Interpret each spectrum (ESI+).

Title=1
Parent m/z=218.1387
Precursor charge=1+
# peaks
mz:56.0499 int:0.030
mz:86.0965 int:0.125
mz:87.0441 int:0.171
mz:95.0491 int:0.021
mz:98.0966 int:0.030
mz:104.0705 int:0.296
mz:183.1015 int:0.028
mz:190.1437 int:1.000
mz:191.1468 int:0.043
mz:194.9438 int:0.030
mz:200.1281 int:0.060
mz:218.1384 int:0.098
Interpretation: Composition C10H20NO4+; not identified further. Class: Carboxylic acids and derivatives. Confidence 1.00. Elutes at 56 s.
Peaks:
  m/z 86.0965 C5H12N+
  m/z 87.0441 C4H7O2+
  m/z 104.0705 C4H10NO2+
  m/z 190.1437 C9H20NO3+
  m/z 200.1281 C10H18NO3+
  m/z 218.1384 C10H20NO4+ precursor

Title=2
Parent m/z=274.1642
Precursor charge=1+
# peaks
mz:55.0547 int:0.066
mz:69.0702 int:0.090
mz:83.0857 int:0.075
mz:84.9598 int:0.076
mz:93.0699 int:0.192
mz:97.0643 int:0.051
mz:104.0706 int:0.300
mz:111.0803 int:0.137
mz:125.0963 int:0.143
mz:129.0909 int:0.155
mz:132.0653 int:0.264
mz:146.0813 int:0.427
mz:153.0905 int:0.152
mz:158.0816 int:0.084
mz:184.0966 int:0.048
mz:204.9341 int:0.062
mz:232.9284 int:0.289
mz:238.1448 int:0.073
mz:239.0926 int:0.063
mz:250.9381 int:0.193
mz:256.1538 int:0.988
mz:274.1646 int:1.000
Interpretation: Best ion formula, uncertain: C13H24NO5+. Confidence 0.87. Elutes at 58 s.
Peaks:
  m/z 55.0547 C4H7+
  m/z 69.0702 C5H9+
  m/z 83.0857 C6H11+
  m/z 93.0699 C7H9+
  m/z 97.0643 C6H9O+
  m/z 104.0706 C4H10NO2+
  m/z 111.0803 C7H11O+
  m/z 125.0963 C8H13O+
  m/z 129.0909 C7H13O2+
  m/z 132.0653 C5H10NO3+
  m/z 146.0813 C6H12NO3+
  m/z 153.0905 C9H13O2+
  m/z 158.0816 C7H12NO3+
  m/z 184.0966 C9H14NO3+
  m/z 238.1448 C13H20NO3+
  m/z 256.1538 C13H22NO4+
  m/z 274.1646 C13H24NO5+ precursor

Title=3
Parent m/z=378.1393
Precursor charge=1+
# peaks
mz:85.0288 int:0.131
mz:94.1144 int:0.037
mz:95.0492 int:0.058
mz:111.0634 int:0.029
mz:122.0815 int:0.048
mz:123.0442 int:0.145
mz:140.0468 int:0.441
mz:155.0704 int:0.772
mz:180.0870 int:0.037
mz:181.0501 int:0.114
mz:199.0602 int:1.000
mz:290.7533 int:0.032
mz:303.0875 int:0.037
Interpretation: [M+NH4]+ of C15H20O10: Glucosyringic acid, COc1cc(C(=O)O)cc(OC)c1OC1OC(CO)C(O)C(O)C1O, or an isomer much like it. Class: Tannins. Confidence 0.93. Elutes at 60 s.
Peaks:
  m/z 85.0288 C4H5O2+
  m/z 95.0492 C6H7O+
  m/z 123.0442 C7H7O2+
  m/z 140.0468 C7H8O3+•
  m/z 155.0704 C8H11O3+
  m/z 181.0501 C9H9O4+
  m/z 199.0602 C9H11O5+
Possible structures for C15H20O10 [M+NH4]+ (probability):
  Glucosyringic acid, COc1cc(C(=O)O)cc(OC)c1OC1OC(CO)C(O)C(O)C1O 0.40
  Benzoic acid + 1O, 2MeO, O-Hex, COc1cc(C(=O)OC2OC(CO)C(O)C(O)C2O)cc(OC)c1O 0.12
  none of these 0.48

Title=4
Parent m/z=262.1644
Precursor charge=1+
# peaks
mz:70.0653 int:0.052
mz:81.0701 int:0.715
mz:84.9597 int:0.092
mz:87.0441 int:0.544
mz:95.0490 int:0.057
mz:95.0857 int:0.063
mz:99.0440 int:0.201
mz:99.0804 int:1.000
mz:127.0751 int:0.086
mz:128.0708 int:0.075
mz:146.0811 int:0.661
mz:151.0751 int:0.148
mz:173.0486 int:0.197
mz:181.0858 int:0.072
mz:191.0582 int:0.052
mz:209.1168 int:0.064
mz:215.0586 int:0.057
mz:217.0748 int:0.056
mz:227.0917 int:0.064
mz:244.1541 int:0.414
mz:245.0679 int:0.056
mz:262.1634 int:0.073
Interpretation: Composition C12H24NO5+; not identified further. Confidence 0.99. Elutes at 60 s.
Peaks:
  m/z 70.0653 C4H8N+
  m/z 81.0701 C6H9+
  m/z 87.0441 C4H7O2+
  m/z 95.0490 C6H7O+
  m/z 95.0857 C7H11+
  m/z 99.0440 C5H7O2+
  m/z 99.0804 C6H11O+
  m/z 127.0751 C7H11O2+
  m/z 128.0708 C6H10NO2+
  m/z 146.0811 C6H12NO3+
  m/z 151.0751 C9H11O2+
  m/z 181.0858 C10H13O3+
  m/z 209.1168 C12H17O3+
  m/z 244.1541 C12H22NO4+
  m/z 262.1634 C12H24NO5+ precursor

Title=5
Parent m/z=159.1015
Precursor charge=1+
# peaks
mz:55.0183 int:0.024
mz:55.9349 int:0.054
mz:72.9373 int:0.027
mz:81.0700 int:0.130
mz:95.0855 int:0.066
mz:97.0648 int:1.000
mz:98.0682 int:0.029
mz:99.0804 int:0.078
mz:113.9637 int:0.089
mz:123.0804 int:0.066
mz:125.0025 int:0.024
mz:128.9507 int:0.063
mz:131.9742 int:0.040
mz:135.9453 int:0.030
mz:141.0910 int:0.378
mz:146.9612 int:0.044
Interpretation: Likely formula C8H14O3 ([M+H]+, ion C8H15O3+). Confidence 0.97. Elutes at 62 s.
Peaks:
  m/z 81.0700 C6H9+
  m/z 95.0855 C7H11+
  m/z 97.0648 C6H9O+
  m/z 99.0804 C6H11O+
  m/z 123.0804 C8H11O+
  m/z 141.0910 C8H13O2+

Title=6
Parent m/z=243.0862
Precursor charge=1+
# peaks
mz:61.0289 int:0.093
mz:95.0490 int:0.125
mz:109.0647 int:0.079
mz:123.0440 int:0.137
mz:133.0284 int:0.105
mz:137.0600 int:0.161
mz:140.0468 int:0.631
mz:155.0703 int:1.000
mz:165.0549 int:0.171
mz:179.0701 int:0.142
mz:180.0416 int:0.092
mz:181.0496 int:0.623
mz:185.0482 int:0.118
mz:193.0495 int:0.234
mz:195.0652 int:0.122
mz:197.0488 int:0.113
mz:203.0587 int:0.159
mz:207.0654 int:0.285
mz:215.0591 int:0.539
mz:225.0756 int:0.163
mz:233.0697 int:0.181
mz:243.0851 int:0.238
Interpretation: Likely formula C11H14O6 ([M+H]+, ion C11H15O6+). Class: Organooxygen compounds. Confidence 0.98. Elutes at 66 s.
Peaks:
  m/z 61.0289 C2H5O2+
  m/z 95.0490 C6H7O+
  m/z 109.0647 C7H9O+
  m/z 123.0440 C7H7O2+
  m/z 133.0284 C8H5O2+
  m/z 137.0600 C8H9O2+
  m/z 140.0468 C7H8O3+•
  m/z 155.0703 C8H11O3+
  m/z 165.0549 C9H9O3+
  m/z 179.0701 C10H11O3+
  m/z 181.0496 C9H9O4+
  m/z 193.0495 C10H9O4+
  m/z 195.0652 C10H11O4+
  m/z 207.0654 C11H11O4+
  m/z 225.0756 C11H13O5+
  m/z 243.0851 C11H15O6+ precursor
Possible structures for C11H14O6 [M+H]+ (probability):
  2,3-dihydroxy-1-(4-hydroxy-3,5-dimethoxyphenyl)propan-1-one, COc1cc(C(=O)C(O)CO)cc(OC)c1O 0.48
  methyl 2-hydroxy-2-(4-hydroxy-3,5-dimethoxyphenyl)acetate, COC(=O)C(O)c1cc(OC)c(O)c(OC)c1 0.04
  none of these 0.48

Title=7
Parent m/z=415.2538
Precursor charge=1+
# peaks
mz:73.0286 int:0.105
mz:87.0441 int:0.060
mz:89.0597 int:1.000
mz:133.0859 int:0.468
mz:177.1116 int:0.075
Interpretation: [M+H]+ of C18H38O10. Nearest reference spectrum Nonaethylene glycol, OCCOCCOCCOCCOCCOCCOCCOCCOCCO; the fit is partial, so an isomer is as likely. (Organic oxygen compounds / Organooxygen compounds). Elutes at 67 s.
Peaks:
  m/z 87.0441 C4H7O2+
  m/z 89.0597 C4H9O2+
  m/z 133.0859 C6H13O3+
  m/z 177.1116 C8H17O4+

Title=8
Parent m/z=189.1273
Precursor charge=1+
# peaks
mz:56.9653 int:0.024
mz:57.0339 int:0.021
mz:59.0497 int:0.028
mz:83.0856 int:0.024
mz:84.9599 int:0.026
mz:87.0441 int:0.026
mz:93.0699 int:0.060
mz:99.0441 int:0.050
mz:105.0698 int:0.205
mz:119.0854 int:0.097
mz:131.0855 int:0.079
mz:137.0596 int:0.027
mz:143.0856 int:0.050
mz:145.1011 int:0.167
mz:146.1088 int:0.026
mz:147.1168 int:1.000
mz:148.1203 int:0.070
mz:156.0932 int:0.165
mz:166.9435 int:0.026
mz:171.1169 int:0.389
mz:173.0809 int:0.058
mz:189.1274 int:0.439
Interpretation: Composition C13H17O+; not identified further. Confidence 1.00. Elutes at 69 s.
Peaks:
  m/z 93.0699 C7H9+
  m/z 105.0698 C8H9+
  m/z 119.0854 C9H11+
  m/z 131.0855 C10H11+
  m/z 143.0856 C11H11+
  m/z 145.1011 C11H13+
  m/z 147.1168 C11H15+
  m/z 156.0932 C12H12+•
  m/z 171.1169 C13H15+
  m/z 189.1274 C13H17O+ precursor

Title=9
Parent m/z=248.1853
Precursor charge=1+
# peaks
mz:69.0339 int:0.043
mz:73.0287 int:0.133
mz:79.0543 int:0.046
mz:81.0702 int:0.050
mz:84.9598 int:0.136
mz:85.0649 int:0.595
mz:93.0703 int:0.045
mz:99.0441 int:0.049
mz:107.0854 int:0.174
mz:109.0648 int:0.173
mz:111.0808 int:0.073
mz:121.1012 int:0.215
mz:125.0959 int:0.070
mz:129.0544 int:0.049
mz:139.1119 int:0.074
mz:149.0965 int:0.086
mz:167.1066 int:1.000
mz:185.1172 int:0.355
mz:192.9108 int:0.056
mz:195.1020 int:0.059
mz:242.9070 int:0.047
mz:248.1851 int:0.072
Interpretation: Likely formula C12H22O4 ([M+NH4]+, ion C12H26NO4+). Confidence 0.93. Elutes at 71 s.
Peaks:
  m/z 69.0339 C4H5O+
  m/z 73.0287 C3H5O2+
  m/z 79.0543 C6H7+
  m/z 81.0702 C6H9+
  m/z 85.0649 C5H9O+
  m/z 93.0703 C7H9+
  m/z 99.0441 C5H7O2+
  m/z 107.0854 C8H11+
  m/z 109.0648 C7H9O+
  m/z 111.0808 C7H11O+
  m/z 121.1012 C9H13+
  m/z 125.0959 C8H13O+
  m/z 129.0544 C6H9O3+
  m/z 139.1119 C9H15O+
  m/z 149.0965 C10H13O+
  m/z 167.1066 C10H15O2+
  m/z 185.1172 C10H17O3+
  m/z 248.1851 C12H26NO4+ precursor

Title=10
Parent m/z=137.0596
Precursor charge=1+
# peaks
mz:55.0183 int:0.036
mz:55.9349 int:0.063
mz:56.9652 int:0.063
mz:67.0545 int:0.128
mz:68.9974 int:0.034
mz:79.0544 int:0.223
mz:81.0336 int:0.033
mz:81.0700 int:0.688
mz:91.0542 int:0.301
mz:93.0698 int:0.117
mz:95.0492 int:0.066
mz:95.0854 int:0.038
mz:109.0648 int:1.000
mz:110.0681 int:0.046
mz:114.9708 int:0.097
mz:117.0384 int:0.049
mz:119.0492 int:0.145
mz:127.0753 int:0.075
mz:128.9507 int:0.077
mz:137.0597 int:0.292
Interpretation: Composition C8H9O2+; not identified further. Confidence 1.00. Elutes at 72 s.
Peaks:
  m/z 67.0545 C5H7+
  m/z 79.0544 C6H7+
  m/z 81.0700 C6H9+
  m/z 91.0542 C7H7+
  m/z 93.0698 C7H9+
  m/z 95.0492 C6H7O+
  m/z 109.0648 C7H9O+
  m/z 119.0492 C8H7O+
  m/z 137.0597 C8H9O2+ precursor

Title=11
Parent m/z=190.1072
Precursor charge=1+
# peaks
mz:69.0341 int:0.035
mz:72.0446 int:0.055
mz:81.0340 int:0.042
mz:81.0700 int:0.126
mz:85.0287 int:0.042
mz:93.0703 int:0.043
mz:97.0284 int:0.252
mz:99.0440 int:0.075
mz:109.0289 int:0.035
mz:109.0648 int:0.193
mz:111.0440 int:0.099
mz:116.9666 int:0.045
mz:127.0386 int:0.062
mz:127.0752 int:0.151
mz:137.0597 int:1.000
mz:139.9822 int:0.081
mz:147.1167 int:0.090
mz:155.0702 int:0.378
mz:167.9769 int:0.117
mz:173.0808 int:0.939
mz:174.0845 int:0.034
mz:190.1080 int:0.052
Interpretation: Composition C8H16NO4+; not identified further. Confidence 1.00. Elutes at 73 s.
Peaks:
  m/z 81.0340 C5H5O+
  m/z 81.0700 C6H9+
  m/z 85.0287 C4H5O2+
  m/z 93.0703 C7H9+
  m/z 97.0284 C5H5O2+
  m/z 99.0440 C5H7O2+
  m/z 109.0648 C7H9O+
  m/z 111.0440 C6H7O2+
  m/z 127.0386 C6H7O3+
  m/z 127.0752 C7H11O2+
  m/z 137.0597 C8H9O2+
  m/z 155.0702 C8H11O3+
  m/z 173.0808 C8H13O4+
  m/z 190.1080 C8H16NO4+ precursor

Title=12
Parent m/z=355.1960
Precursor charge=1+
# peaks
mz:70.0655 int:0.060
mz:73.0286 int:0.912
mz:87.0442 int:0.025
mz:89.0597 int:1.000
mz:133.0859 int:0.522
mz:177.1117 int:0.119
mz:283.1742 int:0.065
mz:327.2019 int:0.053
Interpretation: Likely formula C15H30O9 ([M+H]+, ion C15H31O9+). Class: Carboxylic acids and derivatives. Confidence 0.98. Elutes at 76 s.
Peaks:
  m/z 73.0286 C3H5O2+
  m/z 89.0597 C4H9O2+
  m/z 133.0859 C6H13O3+
  m/z 177.1117 C8H17O4+
  m/z 283.1742 C12H27O7+
  m/z 327.2019 C14H31O8+
Possible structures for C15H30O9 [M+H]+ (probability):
  O=COCCOCCOCCOCCOCCOCCOCCO (in silico) 0.22
  none of these 0.78

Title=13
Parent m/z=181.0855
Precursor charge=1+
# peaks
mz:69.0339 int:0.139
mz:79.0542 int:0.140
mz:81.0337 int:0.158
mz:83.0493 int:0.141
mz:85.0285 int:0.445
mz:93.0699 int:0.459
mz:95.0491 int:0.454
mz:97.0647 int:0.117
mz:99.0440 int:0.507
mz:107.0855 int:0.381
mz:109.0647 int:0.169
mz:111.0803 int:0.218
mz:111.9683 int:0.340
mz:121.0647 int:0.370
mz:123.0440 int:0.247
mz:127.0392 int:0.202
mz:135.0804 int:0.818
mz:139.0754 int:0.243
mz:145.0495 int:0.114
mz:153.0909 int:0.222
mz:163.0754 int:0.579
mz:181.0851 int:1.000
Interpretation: The ion is best explained as C10H13O3+. Elutes at 76 s.
Peaks:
  m/z 69.0339 C4H5O+
  m/z 79.0542 C6H7+
  m/z 81.0337 C5H5O+
  m/z 83.0493 C5H7O+
  m/z 85.0285 C4H5O2+
  m/z 93.0699 C7H9+
  m/z 95.0491 C6H7O+
  m/z 97.0647 C6H9O+
  m/z 99.0440 C5H7O2+
  m/z 107.0855 C8H11+
  m/z 109.0647 C7H9O+
  m/z 111.0803 C7H11O+
  m/z 121.0647 C8H9O+
  m/z 123.0440 C7H7O2+
  m/z 127.0392 C6H7O3+
  m/z 135.0804 C9H11O+
  m/z 139.0754 C8H11O2+
  m/z 153.0909 C9H13O2+
  m/z 163.0754 C10H11O2+
  m/z 181.0851 C10H13O3+ precursor

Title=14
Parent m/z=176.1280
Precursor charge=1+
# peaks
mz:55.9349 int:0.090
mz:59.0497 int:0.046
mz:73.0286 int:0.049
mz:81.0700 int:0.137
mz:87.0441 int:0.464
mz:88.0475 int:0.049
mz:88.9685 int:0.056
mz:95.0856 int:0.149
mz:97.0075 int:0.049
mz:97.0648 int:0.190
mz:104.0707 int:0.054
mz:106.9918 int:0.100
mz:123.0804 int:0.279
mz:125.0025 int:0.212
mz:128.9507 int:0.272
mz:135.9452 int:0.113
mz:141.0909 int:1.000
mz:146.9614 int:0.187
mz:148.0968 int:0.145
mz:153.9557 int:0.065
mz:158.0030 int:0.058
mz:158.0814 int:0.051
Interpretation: Likely formula C8H14O3 ([M+NH4]+, ion C8H18NO3+). Confidence 0.97. Elutes at 76 s.
Peaks:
  m/z 59.0497 C3H7O+
  m/z 73.0286 C3H5O2+
  m/z 81.0700 C6H9+
  m/z 87.0441 C4H7O2+
  m/z 95.0856 C7H11+
  m/z 97.0648 C6H9O+
  m/z 123.0804 C8H11O+
  m/z 141.0909 C8H13O2+

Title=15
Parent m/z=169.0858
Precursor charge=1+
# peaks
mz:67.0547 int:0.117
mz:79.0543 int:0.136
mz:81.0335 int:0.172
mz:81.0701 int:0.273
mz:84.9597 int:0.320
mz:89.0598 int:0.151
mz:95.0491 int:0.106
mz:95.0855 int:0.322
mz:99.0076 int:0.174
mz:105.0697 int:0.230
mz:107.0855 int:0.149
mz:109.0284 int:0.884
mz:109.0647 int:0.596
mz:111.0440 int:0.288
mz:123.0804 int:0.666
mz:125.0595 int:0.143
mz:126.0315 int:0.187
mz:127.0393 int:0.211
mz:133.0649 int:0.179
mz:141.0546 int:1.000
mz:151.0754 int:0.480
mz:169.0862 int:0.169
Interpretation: Composition C9H13O3+; not identified further. Confidence 1.00. Elutes at 77 s.
Peaks:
  m/z 67.0547 C5H7+
  m/z 79.0543 C6H7+
  m/z 81.0335 C5H5O+
  m/z 81.0701 C6H9+
  m/z 89.0598 C4H9O2+
  m/z 95.0491 C6H7O+
  m/z 95.0855 C7H11+
  m/z 99.0076 C4H3O3+
  m/z 105.0697 C8H9+
  m/z 107.0855 C8H11+
  m/z 109.0284 C6H5O2+
  m/z 109.0647 C7H9O+
  m/z 111.0440 C6H7O2+
  m/z 123.0804 C8H11O+
  m/z 125.0595 C7H9O2+
  m/z 126.0315 C6H6O3+•
  m/z 127.0393 C6H7O3+
  m/z 133.0649 C9H9O+
  m/z 141.0546 C7H9O3+
  m/z 151.0754 C9H11O2+
  m/z 169.0862 C9H13O3+ precursor

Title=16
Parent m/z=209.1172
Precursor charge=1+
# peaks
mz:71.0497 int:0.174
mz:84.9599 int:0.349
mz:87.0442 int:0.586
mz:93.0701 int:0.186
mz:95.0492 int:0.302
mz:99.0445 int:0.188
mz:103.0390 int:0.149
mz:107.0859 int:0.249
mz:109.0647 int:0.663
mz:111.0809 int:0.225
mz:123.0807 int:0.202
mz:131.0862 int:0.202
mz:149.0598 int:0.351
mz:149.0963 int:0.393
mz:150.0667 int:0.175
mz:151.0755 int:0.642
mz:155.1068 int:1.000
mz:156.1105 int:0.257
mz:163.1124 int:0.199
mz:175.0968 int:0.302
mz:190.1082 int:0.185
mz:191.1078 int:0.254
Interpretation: Composition C12H17O3+; not identified further. Confidence 1.00. Elutes at 77 s.
Peaks:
  m/z 71.0497 C4H7O+
  m/z 87.0442 C4H7O2+
  m/z 93.0701 C7H9+
  m/z 95.0492 C6H7O+
  m/z 99.0445 C5H7O2+
  m/z 103.0390 C4H7O3+
  m/z 107.0859 C8H11+
  m/z 109.0647 C7H9O+
  m/z 111.0809 C7H11O+
  m/z 123.0807 C8H11O+
  m/z 131.0862 C10H11+
  m/z 149.0598 C9H9O2+
  m/z 149.0963 C10H13O+
  m/z 150.0667 C9H10O2+•
  m/z 151.0755 C9H11O2+
  m/z 155.1068 C9H15O2+
  m/z 163.1124 C11H15O+

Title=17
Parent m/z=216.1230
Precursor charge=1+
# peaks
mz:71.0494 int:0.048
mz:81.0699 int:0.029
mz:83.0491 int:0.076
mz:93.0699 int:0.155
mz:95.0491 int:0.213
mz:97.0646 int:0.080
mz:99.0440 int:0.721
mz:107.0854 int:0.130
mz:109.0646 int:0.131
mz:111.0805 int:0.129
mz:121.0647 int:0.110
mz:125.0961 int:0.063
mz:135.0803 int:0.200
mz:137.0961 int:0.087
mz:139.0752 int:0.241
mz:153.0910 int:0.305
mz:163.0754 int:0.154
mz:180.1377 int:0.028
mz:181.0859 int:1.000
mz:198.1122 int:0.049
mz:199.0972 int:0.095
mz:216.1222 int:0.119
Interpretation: Composition C10H18NO4+; not identified further. Confidence 1.00. Elutes at 78 s.
Peaks:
  m/z 71.0494 C4H7O+
  m/z 83.0491 C5H7O+
  m/z 93.0699 C7H9+
  m/z 95.0491 C6H7O+
  m/z 97.0646 C6H9O+
  m/z 99.0440 C5H7O2+
  m/z 107.0854 C8H11+
  m/z 109.0646 C7H9O+
  m/z 111.0805 C7H11O+
  m/z 121.0647 C8H9O+
  m/z 125.0961 C8H13O+
  m/z 135.0803 C9H11O+
  m/z 137.0961 C9H13O+
  m/z 139.0752 C8H11O2+
  m/z 153.0910 C9H13O2+
  m/z 163.0754 C10H11O2+
  m/z 181.0859 C10H13O3+
  m/z 198.1122 C10H16NO3+
  m/z 199.0972 C10H15O4+
  m/z 216.1222 C10H18NO4+ precursor

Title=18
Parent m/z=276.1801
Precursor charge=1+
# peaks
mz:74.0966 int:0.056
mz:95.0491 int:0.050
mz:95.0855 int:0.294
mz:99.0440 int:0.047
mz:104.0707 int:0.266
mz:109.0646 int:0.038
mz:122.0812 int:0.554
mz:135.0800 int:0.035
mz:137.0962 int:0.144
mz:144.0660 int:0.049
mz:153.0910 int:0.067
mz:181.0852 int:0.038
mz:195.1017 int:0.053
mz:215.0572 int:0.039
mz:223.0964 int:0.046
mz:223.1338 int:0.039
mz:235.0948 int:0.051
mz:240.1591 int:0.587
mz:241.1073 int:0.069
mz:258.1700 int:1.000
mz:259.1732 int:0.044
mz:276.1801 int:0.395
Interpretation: Likely formula C13H25NO5 ([M+H]+, ion C13H26NO5+). Confidence 0.85. Elutes at 79 s.
Peaks:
  m/z 74.0966 C4H12N+
  m/z 95.0491 C6H7O+
  m/z 95.0855 C7H11+
  m/z 99.0440 C5H7O2+
  m/z 104.0707 C4H10NO2+
  m/z 122.0812 C4H12NO3+
  m/z 137.0962 C9H13O+
  m/z 144.0660 C6H10NO3+
  m/z 195.1017 C11H15O3+
  m/z 240.1591 C13H22NO3+
  m/z 258.1700 C13H24NO4+
  m/z 276.1801 C13H26NO5+ precursor

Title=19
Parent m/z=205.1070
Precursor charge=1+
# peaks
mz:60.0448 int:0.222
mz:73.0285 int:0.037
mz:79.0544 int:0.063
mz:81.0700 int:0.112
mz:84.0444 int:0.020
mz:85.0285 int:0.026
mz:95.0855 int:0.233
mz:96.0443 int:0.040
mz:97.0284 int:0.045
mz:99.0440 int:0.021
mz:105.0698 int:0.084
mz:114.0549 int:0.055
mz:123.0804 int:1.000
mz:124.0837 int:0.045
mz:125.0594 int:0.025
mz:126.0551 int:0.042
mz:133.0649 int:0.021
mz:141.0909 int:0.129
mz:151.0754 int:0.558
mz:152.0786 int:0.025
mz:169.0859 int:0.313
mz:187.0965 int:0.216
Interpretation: Likely formula C9H16O5 ([M+H]+, ion C9H17O5+). Confidence 0.96. Elutes at 83 s.
Peaks:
  m/z 79.0544 C6H7+
  m/z 81.0700 C6H9+
  m/z 95.0855 C7H11+
  m/z 97.0284 C5H5O2+
  m/z 105.0698 C8H9+
  m/z 123.0804 C8H11O+
  m/z 141.0909 C8H13O2+
  m/z 151.0754 C9H11O2+
  m/z 169.0859 C9H13O3+
  m/z 187.0965 C9H15O4+
Possible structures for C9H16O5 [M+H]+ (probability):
  4-hydroxynonanedioic acid, O=C(O)CCCCC(O)CCC(=O)O 0.15
  3-hydroxynonanedioic acid, O=C(O)CCCCCC(O)CC(=O)O (in silico) 0.08
  2-hydroxynonanedioic acid, O=C(O)CCCCCCC(O)C(=O)O 0.07
  none of these 0.70

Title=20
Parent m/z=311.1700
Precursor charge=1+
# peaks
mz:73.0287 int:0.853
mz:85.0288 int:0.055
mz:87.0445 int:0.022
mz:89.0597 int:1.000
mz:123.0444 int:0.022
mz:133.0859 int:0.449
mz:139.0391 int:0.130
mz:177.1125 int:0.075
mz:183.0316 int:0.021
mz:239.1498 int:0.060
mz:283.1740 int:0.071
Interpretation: Likely formula C13H26O8 ([M+H]+, ion C13H27O8+). Class: Carboxylic acids and derivatives. Confidence 0.97. Elutes at 85 s.
Peaks:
  m/z 73.0287 C3H5O2+
  m/z 85.0288 C4H5O2+
  m/z 89.0597 C4H9O2+
  m/z 133.0859 C6H13O3+
  m/z 139.0391 C7H7O3+
  m/z 177.1125 C8H17O4+
  m/z 239.1498 C10H23O6+
  m/z 283.1740 C12H27O7+
Possible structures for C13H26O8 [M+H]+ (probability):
  O=COCCOCCOCCOCCOCCOCCO 0.58
  O=C(O)CCOCCOCCOCCOCCOCCO 0.03
  none of these 0.39

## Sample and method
Source given for the study: environmental samples
Mass spectrometer: Q Exactive
Preparation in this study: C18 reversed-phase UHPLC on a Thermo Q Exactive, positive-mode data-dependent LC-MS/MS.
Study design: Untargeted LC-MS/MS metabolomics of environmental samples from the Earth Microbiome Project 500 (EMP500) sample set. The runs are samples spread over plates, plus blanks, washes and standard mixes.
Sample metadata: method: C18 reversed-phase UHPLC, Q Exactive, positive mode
Project: EMP 500 Metabolomics
Repository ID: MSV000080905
